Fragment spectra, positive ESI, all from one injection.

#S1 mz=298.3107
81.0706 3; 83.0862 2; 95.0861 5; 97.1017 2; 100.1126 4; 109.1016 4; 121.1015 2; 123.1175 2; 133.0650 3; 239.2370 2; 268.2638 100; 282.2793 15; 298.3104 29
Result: The ion is C19H40NO+. Retention 240 s.
Chance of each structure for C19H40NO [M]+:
trimethyl(5-oxohexadecyl)azanium, CCCCCCCCCCCC(=O)CCCC[N+](C)(C)C 16%
other 84%
Fragment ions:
m/z 95.0861 C7H11+
m/z 268.2638 C17H34NO+ loss of C2H6
m/z 282.2793 C18H36NO+ loss of CH4
m/z 298.3104 C19H40NO+ precursor

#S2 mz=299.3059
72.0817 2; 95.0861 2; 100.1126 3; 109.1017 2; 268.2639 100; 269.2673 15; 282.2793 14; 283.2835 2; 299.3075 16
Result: Likely formula C18H38N2O ([M+H]+, ion C18H39N2O+). Retention 241 s.
Chance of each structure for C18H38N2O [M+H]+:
N-[3-(methylamino)propyl]tetradecanamide, CCCCCCCCCCCCCC(=O)NCCCNC 50%
other 50%
Fragment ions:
m/z 268.2639 C17H34NO+ loss of CH5N
m/z 282.2793 C18H36NO+ loss of NH3
m/z 299.3075 C18H39N2O+ precursor

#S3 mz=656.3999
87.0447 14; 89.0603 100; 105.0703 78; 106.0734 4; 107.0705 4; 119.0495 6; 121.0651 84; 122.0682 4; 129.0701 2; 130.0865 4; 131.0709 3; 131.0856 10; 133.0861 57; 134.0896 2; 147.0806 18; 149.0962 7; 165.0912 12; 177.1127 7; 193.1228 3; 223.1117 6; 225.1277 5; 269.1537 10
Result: Likely formula C34H54O11 ([M+NH4]+, ion C34H58NO11+). Retention 244 s.
Chance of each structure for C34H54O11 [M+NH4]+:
CC(c1ccccc1)c1ccc(OCCOCCOCCOCCOCCOCCOCCOCCOCCOCCO)cc1 (in silico) 8%
CC(c1ccccc1)c1ccccc1OCCOCCOCCOCCOCCOCCOCCOCCOCCOCCO (in silico) 3%
other 89%
Fragment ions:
m/z 87.0447 C4H7O2+
m/z 89.0603 C4H9O2+
m/z 105.0703 C8H9+
m/z 119.0495 C8H7O+
m/z 121.0651 C8H9O+
m/z 131.0856 C10H11+
m/z 133.0861 C6H13O3+
m/z 147.0806 C10H11O+
m/z 149.0962 C10H13O+
m/z 165.0912 C10H13O2+
m/z 177.1127 C8H17O4+
m/z 223.1117 C16H15O+
m/z 225.1277 C16H17O+
m/z 269.1537 C18H21O2+

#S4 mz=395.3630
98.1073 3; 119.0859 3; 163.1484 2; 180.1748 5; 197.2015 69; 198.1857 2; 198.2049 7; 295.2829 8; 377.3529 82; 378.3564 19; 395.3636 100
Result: The ion is C24H47N2O2+. Retention 245 s.
Fragment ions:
m/z 180.1748 C12H22N+
m/z 197.2015 C12H25N2+ loss of C12H22O2
m/z 377.3529 C24H45N2O+ loss of H2O
m/z 395.3636 C24H47N2O2+ precursor

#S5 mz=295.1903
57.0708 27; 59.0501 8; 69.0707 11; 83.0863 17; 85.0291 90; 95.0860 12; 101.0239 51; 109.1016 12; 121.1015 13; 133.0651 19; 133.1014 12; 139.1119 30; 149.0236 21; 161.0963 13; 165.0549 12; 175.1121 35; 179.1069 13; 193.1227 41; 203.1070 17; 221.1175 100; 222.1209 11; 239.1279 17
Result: The ion is C17H27O4+. Retention 245 s.
Fragment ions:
m/z 57.0708 C4H9+
m/z 59.0501 C3H7O+
m/z 69.0707 C5H9+
m/z 83.0863 C6H11+
m/z 85.0291 C4H5O2+
m/z 95.0860 C7H11+
m/z 101.0239 C4H5O3+ loss of C13H22O
m/z 109.1016 C8H13+ loss of C9H14O4
m/z 121.1015 C9H13+ loss of C8H14O4
m/z 133.0651 C9H9O+ loss of C8H18O3
m/z 133.1014 C10H13+ loss of C7H14O4
m/z 139.1119 C9H15O+ loss of C8H12O3
m/z 149.0236 C8H5O3+ loss of C9H22O
m/z 161.0963 C11H13O+ loss of C6H14O3
m/z 165.0549 C9H9O3+ loss of C8H18O
m/z 175.1121 C12H15O+ loss of C5H12O3
m/z 179.1069 C11H15O2+ loss of C6H12O2
m/z 193.1227 C12H17O2+ loss of C5H10O2
m/z 221.1175 C13H17O3+ loss of C4H10O
m/z 239.1279 C13H19O4+ loss of C4H8

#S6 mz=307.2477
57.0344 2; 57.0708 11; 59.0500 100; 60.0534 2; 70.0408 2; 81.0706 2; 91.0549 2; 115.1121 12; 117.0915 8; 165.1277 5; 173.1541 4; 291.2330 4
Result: Likely formula C16H34O5 ([M+H]+, ion C16H35O5+). Retention 246 s.
Chance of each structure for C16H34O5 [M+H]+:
CCCCOCC(C)OCC(C)OCC(C)OCC(C)O 30%
3-[3-[3-(3-butoxypropoxy)propoxy]propoxy]propan-1-ol, CCCCOCCCOCCCOCCCOCCCO 24%
2-[2-[2-(2-butoxypropoxy)propoxy]propoxy]propan-1-ol, CCCCOC(C)COC(C)COC(C)COC(C)CO 5%
other 41%
Fragment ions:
m/z 57.0708 C4H9+
m/z 59.0500 C3H7O+
m/z 115.1121 C7H15O+ loss of C9H20O4
m/z 117.0915 C6H13O2+ loss of C10H22O3
m/z 165.1277 C11H17O+ loss of C5H18O4

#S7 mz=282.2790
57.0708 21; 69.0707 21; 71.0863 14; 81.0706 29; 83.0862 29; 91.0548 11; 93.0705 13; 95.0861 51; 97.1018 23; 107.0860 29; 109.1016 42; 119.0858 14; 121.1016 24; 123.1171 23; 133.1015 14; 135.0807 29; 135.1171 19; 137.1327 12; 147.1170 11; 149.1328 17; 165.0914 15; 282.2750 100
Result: The ion is C18H36NO+. Retention 247 s.
Fragment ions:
m/z 57.0708 C4H9+
m/z 69.0707 C5H9+
m/z 71.0863 C5H11+
m/z 81.0706 C6H9+
m/z 83.0862 C6H11+ loss of C12H25NO
m/z 91.0548 C7H7+ loss of C11H29NO
m/z 93.0705 C7H9+ loss of C11H27NO
m/z 95.0861 C7H11+ loss of C11H25NO
m/z 97.1018 C7H13+ loss of C11H23NO
m/z 107.0860 C8H11+ loss of C10H25NO
m/z 109.1016 C8H13+ loss of C10H23NO
m/z 119.0858 C9H11+ loss of C9H25NO
m/z 121.1016 C9H13+ loss of C9H23NO
m/z 123.1171 C9H15+ loss of C9H21NO
m/z 133.1015 C10H13+ loss of C8H23NO
m/z 135.1171 C10H15+ loss of C8H21NO
m/z 137.1327 C10H17+ loss of C8H19NO
m/z 147.1170 C11H15+ loss of C7H21NO
m/z 149.1328 C11H17+ loss of C7H19NO

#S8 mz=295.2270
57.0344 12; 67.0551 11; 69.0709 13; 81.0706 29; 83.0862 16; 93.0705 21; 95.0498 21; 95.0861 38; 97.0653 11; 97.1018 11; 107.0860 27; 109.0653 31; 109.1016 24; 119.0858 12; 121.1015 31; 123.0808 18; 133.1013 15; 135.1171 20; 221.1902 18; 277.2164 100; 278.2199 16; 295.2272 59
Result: Likely formula C18H30O3 ([M+H]+, ion C18H31O3+). Retention 250 s.
Fragment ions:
m/z 57.0344 C3H5O+
m/z 67.0551 C5H7+
m/z 69.0709 C5H9+
m/z 81.0706 C6H9+
m/z 83.0862 C6H11+
m/z 93.0705 C7H9+
m/z 95.0498 C6H7O+
m/z 95.0861 C7H11+
m/z 97.0653 C6H9O+ loss of C12H22O2
m/z 97.1018 C7H13+ loss of C11H18O3
m/z 107.0860 C8H11+ loss of C10H20O3
m/z 109.0653 C7H9O+ loss of C11H22O2
m/z 109.1016 C8H13+ loss of C10H18O3
m/z 119.0858 C9H11+ loss of C9H20O3
m/z 121.1015 C9H13+ loss of C9H18O3
m/z 123.0808 C8H11O+ loss of C10H20O2
m/z 133.1013 C10H13+ loss of C8H18O3
m/z 135.1171 C10H15+ loss of C8H16O3
m/z 221.1902 C15H25O+ loss of C3H6O2
m/z 277.2164 C18H29O2+ loss of H2O
m/z 295.2272 C18H31O3+ precursor

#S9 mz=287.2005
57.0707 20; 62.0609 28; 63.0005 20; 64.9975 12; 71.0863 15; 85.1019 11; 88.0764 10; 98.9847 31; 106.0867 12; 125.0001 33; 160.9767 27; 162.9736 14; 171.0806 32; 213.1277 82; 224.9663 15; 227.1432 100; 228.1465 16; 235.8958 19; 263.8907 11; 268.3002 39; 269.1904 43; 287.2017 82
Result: The ion is C19H27O2+. Retention 255 s.
Fragment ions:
m/z 57.0707 C4H9+
m/z 71.0863 C5H11+
m/z 85.1019 C6H13+
m/z 171.0806 C12H11O+ loss of C7H16O
m/z 213.1277 C15H17O+ loss of C4H10O
m/z 227.1432 C16H19O+ loss of C3H8O
m/z 269.1904 C19H25O+ loss of H2O
m/z 287.2017 C19H27O2+ precursor

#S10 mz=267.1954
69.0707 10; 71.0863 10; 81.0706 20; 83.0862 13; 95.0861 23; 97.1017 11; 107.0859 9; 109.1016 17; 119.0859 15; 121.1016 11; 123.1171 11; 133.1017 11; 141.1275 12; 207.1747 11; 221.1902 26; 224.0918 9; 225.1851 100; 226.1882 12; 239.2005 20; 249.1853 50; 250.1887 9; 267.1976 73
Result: The ion is C16H27O3+. Retention 255 s.
Fragment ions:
m/z 69.0707 C5H9+ loss of C11H18O3
m/z 71.0863 C5H11+ loss of C11H16O3
m/z 81.0706 C6H9+ loss of C10H18O3
m/z 83.0862 C6H11+ loss of C10H16O3
m/z 95.0861 C7H11+ loss of C9H16O3
m/z 97.1017 C7H13+ loss of C9H14O3
m/z 107.0859 C8H11+ loss of C8H16O3
m/z 109.1016 C8H13+ loss of C8H14O3
m/z 119.0859 C9H11+ loss of C7H16O3
m/z 121.1016 C9H13+ loss of C7H14O3
m/z 123.1171 C9H15+ loss of C7H12O3
m/z 133.1017 C10H13+ loss of C6H14O3
m/z 141.1275 C9H17O+ loss of C7H10O2
m/z 207.1747 C14H23O+ loss of C2H4O2
m/z 221.1902 C15H25O+ loss of CH2O2
m/z 225.1851 C14H25O2+ loss of C2H2O
m/z 239.2005 C15H27O2+ loss of CO
m/z 249.1853 C16H25O2+ loss of H2O
m/z 267.1976 C16H27O3+ precursor

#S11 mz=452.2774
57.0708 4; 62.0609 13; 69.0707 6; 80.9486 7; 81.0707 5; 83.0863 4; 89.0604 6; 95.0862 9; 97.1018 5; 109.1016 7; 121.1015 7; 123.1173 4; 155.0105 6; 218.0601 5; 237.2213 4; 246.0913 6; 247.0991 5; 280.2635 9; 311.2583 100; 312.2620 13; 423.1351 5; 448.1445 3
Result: Level 3: LPE 16:1 | C21H42NO7P | [M+H]+. Double-bond position and branching are not determined. Retention 256 s.
Fragment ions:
m/z 57.0708 C4H9+
m/z 62.0609 C2H8NO+
m/z 69.0707 C5H9+
m/z 81.0707 C6H9+
m/z 83.0863 C6H11+
m/z 89.0604 C4H9O2+
m/z 95.0862 C7H11+
m/z 97.1018 C7H13+
m/z 109.1016 C8H13+
m/z 121.1015 C9H13+
m/z 123.1173 C9H15+
m/z 155.0105 C3H8O5P+
m/z 237.2213 C16H29O+
m/z 280.2635 C18H34NO+ loss of C3H9O6P
m/z 311.2583 C19H35O3+ loss of C2H8NO4P

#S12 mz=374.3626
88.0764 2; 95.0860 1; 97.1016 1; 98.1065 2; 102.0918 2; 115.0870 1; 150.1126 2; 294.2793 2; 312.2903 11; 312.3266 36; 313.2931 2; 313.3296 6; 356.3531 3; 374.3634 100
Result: Ion formula probably C22H48NO3+. Retention 256 s.
Chance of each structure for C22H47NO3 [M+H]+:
2-[hexadecyl-[2-(2-hydroxyethoxy)ethyl]amino]ethanol, CCCCCCCCCCCCCCCCN(CCO)CCOCCO 49%
other 51%
Fragment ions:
m/z 88.0764 C4H10NO+
m/z 102.0918 C5H12NO+
m/z 150.1126 C6H16NO3+
m/z 294.2793 C19H36NO+ loss of C3H12O2
m/z 312.2903 C19H38NO2+ loss of C3H10O
m/z 312.3266 C20H42NO+ loss of C2H6O2
m/z 356.3531 C22H46NO2+ loss of H2O
m/z 374.3634 C22H48NO3+ precursor

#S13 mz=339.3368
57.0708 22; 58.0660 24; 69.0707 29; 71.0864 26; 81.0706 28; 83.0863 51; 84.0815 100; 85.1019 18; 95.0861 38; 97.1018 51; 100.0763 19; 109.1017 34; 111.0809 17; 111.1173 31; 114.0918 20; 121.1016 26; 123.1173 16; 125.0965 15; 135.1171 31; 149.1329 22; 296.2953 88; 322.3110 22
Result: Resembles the [M+H]+ spectrum of FA 22:1 amide (m/z 338.3417); the precursor differs by +N -CH. Ion C21H43N2O+, neutral C21H42N2O. The scaffold is a hypothesis. Retention 257 s.
Fragment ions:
m/z 57.0708 C4H9+
m/z 58.0660 C3H8N+
m/z 69.0707 C5H9+
m/z 71.0864 C5H11+
m/z 81.0706 C6H9+
m/z 83.0863 C6H11+
m/z 84.0815 C5H10N+
m/z 85.1019 C6H13+
m/z 95.0861 C7H11+
m/z 97.1018 C7H13+
m/z 100.0763 C5H10NO+
m/z 109.1017 C8H13+
m/z 111.0809 C7H11O+
m/z 111.1173 C8H15+
m/z 114.0918 C6H12NO+
m/z 121.1016 C9H13+
m/z 123.1173 C9H15+
m/z 125.0965 C8H13O+
m/z 135.1171 C10H15+
m/z 149.1329 C11H17+ loss of C10H26N2O
m/z 322.3110 C21H40NO+ loss of NH3

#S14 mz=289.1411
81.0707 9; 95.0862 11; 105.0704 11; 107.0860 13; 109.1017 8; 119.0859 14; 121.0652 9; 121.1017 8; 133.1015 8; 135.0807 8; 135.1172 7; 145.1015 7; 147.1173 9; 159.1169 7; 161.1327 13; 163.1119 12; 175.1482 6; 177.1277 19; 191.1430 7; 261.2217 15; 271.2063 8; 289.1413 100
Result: Likely formula C15H22O4 ([M+Na]+, ion C15H22NaO4+). Retention 259 s.
Fragment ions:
m/z 81.0707 C6H9+
m/z 95.0862 C7H11+ loss of C8H11NaO4
m/z 105.0704 C8H9+ loss of C7H13NaO4
m/z 107.0860 C8H11+ loss of C7H11NaO4
m/z 109.1017 C8H13+ loss of C7H9NaO4
m/z 119.0859 C9H11+ loss of C6H11NaO4
m/z 121.0652 C8H9O+ loss of C7H13NaO3
m/z 121.1017 C9H13+ loss of C6H9NaO4
m/z 133.1015 C10H13+ loss of C5H9NaO4
m/z 135.0807 C9H11O+ loss of C6H11NaO3
m/z 135.1172 C10H15+ loss of C5H7NaO4
m/z 145.1015 C11H13+ loss of C4H9NaO4
m/z 147.1173 C11H15+ loss of C4H7NaO4
m/z 159.1169 C12H15+ loss of C3H7NaO4
m/z 161.1327 C12H17+ loss of C3H5NaO4
m/z 163.1119 C11H15O+ loss of C4H7NaO3
m/z 175.1482 C13H19+ loss of C2H3NaO4
m/z 177.1277 C12H17O+ loss of C3H5NaO3
m/z 191.1430 C13H19O+ loss of C2H3NaO3
m/z 289.1413 C15H22NaO4+ precursor

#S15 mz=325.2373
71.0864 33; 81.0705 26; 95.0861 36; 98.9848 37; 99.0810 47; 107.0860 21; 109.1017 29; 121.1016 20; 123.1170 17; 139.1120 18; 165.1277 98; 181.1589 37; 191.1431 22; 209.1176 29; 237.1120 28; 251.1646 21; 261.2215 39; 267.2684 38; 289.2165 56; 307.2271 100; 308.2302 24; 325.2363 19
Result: Likely formula C19H32O4 ([M+H]+, ion C19H33O4+). Retention 259 s.
Fragment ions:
m/z 71.0864 C5H11+
m/z 81.0705 C6H9+
m/z 95.0861 C7H11+
m/z 99.0810 C6H11O+
m/z 107.0860 C8H11+
m/z 109.1017 C8H13+
m/z 121.1016 C9H13+
m/z 123.1170 C9H15+
m/z 139.1120 C9H15O+ loss of C10H18O3
m/z 165.1277 C11H17O+ loss of C8H16O3
m/z 181.1589 C12H21O+ loss of C7H12O3
m/z 191.1431 C13H19O+ loss of C6H14O3
m/z 209.1176 C12H17O3+ loss of C7H16O
m/z 251.1646 C15H23O3+ loss of C4H10O
m/z 261.2215 C18H29O+ loss of CH2O2 + H2O
m/z 289.2165 C19H29O2+ loss of 2 H2O
m/z 307.2271 C19H31O3+ loss of H2O
m/z 325.2363 C19H33O4+ precursor

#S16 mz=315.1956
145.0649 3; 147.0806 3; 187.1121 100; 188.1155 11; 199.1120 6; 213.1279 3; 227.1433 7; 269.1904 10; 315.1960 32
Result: Level 2: 1,4a-dimethyl-9-oxo-7-propan-2-yl-3,4,10,10a-tetrahydro-2H-phenanthrene-1-carboxylic acid | C20H26O3 | [M+H]+ | OC(=O)C1(C)CCCC2(C)c3ccc(C(C)C)cc3C(=O)CC12. Retention 261 s.
Fragment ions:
m/z 145.0649 C10H9O+ loss of C10H18O2
m/z 147.0806 C10H11O+ loss of C10H16O2
m/z 187.1121 C13H15O+ loss of C7H12O2
m/z 199.1120 C14H15O+ loss of C6H12O2
m/z 213.1279 C15H17O+ loss of C5H10O2
m/z 227.1433 C16H19O+ loss of C4H8O2
m/z 269.1904 C19H25O+ loss of CH2O2
m/z 315.1960 C20H27O3+ precursor

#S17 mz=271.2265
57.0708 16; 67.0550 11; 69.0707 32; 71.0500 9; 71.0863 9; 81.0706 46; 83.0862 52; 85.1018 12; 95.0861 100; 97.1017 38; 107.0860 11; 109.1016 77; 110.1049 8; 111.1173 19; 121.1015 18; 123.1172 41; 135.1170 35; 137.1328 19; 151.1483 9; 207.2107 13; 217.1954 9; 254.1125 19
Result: Likely formula C16H30O3 ([M+H]+, ion C16H31O3+). Retention 263 s.
Fragment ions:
m/z 57.0708 C4H9+
m/z 67.0550 C5H7+
m/z 69.0707 C5H9+
m/z 71.0500 C4H7O+
m/z 71.0863 C5H11+
m/z 81.0706 C6H9+ loss of C10H22O3
m/z 83.0862 C6H11+ loss of C10H20O3
m/z 85.1018 C6H13+ loss of C10H18O3
m/z 95.0861 C7H11+ loss of C9H20O3
m/z 97.1017 C7H13+ loss of C9H18O3
m/z 107.0860 C8H11+ loss of C8H20O3
m/z 109.1016 C8H13+ loss of C8H18O3
m/z 111.1173 C8H15+ loss of C8H16O3
m/z 121.1015 C9H13+ loss of C7H18O3
m/z 123.1172 C9H15+ loss of C7H16O3
m/z 135.1170 C10H15+ loss of C6H16O3
m/z 137.1328 C10H17+ loss of C6H14O3
m/z 151.1483 C11H19+ loss of C5H12O3
m/z 207.2107 C15H27+ loss of CH2O2 + H2O
m/z 217.1954 C16H25+ loss of 3 H2O

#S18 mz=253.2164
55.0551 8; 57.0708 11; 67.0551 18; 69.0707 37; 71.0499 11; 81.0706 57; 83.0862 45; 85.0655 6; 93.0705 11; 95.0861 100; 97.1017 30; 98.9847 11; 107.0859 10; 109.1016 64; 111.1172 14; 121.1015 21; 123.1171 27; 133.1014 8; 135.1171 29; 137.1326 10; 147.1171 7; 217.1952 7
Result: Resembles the [M+H-H2O]+ spectrum of FA 16:1 (m/z 237.2213); the precursor differs by +O. Ion formula C16H29O2+. Reads as an extra oxygen (hydroxylated or oxidized form). The link is tentative. Retention 264 s.
Fragment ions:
m/z 55.0551 C4H7+ loss of C12H22O2
m/z 57.0708 C4H9+ loss of C12H20O2
m/z 67.0551 C5H7+ loss of C11H22O2
m/z 69.0707 C5H9+ loss of C11H20O2
m/z 71.0499 C4H7O+ loss of C12H22O
m/z 81.0706 C6H9+ loss of C10H20O2
m/z 83.0862 C6H11+ loss of C10H18O2
m/z 85.0655 C5H9O+ loss of C11H20O
m/z 93.0705 C7H9+ loss of C9H20O2
m/z 95.0861 C7H11+ loss of C9H18O2
m/z 97.1017 C7H13+ loss of C9H16O2
m/z 107.0859 C8H11+ loss of C8H18O2
m/z 109.1016 C8H13+ loss of C8H16O2
m/z 111.1172 C8H15+ loss of C8H14O2
m/z 121.1015 C9H13+ loss of C7H16O2
m/z 123.1171 C9H15+ loss of C7H14O2
m/z 135.1171 C10H15+ loss of C6H14O2
m/z 137.1326 C10H17+ loss of C6H12O2

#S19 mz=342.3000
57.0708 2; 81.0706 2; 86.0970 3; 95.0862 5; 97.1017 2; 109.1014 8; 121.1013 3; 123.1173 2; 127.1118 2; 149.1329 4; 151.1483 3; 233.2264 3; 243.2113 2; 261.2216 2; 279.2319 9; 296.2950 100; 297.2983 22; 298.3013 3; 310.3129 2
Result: Likely formula C20H39NO3 ([M+H]+, ion C20H40NO3+). Retention 264 s.
Fragment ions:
m/z 95.0862 C7H11+
m/z 109.1014 C8H13+
m/z 149.1329 C11H17+ loss of C9H23NO3
m/z 279.2319 C18H31O2+ loss of C2H9NO
m/z 296.2950 C19H38NO+ loss of CH2O2

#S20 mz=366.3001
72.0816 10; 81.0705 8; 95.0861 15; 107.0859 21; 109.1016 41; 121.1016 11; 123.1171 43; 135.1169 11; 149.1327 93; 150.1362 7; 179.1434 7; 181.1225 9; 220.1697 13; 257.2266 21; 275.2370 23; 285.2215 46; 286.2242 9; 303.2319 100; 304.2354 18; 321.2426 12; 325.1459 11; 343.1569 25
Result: Likely formula C22H36O3 ([M+NH4]+, ion C22H40NO3+). Class: Prenol lipids. Retention 265 s.
Fragment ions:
m/z 81.0705 C6H9+
m/z 95.0861 C7H11+
m/z 107.0859 C8H11+
m/z 109.1016 C8H13+
m/z 121.1016 C9H13+
m/z 123.1171 C9H15+
m/z 135.1169 C10H15+
m/z 149.1327 C11H17+
m/z 179.1434 C12H19O+ loss of C10H21NO2
m/z 181.1225 C11H17O2+ loss of C11H23NO
m/z 220.1697 C14H22NO+ loss of C8H18O2
m/z 257.2266 C19H29+ loss of C3H11NO3
m/z 275.2370 C19H31O+ loss of C3H9NO2
m/z 285.2215 C20H29O+ loss of C2H11NO2
m/z 303.2319 C20H31O2+ loss of C2H9NO
m/z 321.2426 C20H33O3+ loss of C2H7N

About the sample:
MS platform: Q Exactive Plus
Run type: pooled QC
Title: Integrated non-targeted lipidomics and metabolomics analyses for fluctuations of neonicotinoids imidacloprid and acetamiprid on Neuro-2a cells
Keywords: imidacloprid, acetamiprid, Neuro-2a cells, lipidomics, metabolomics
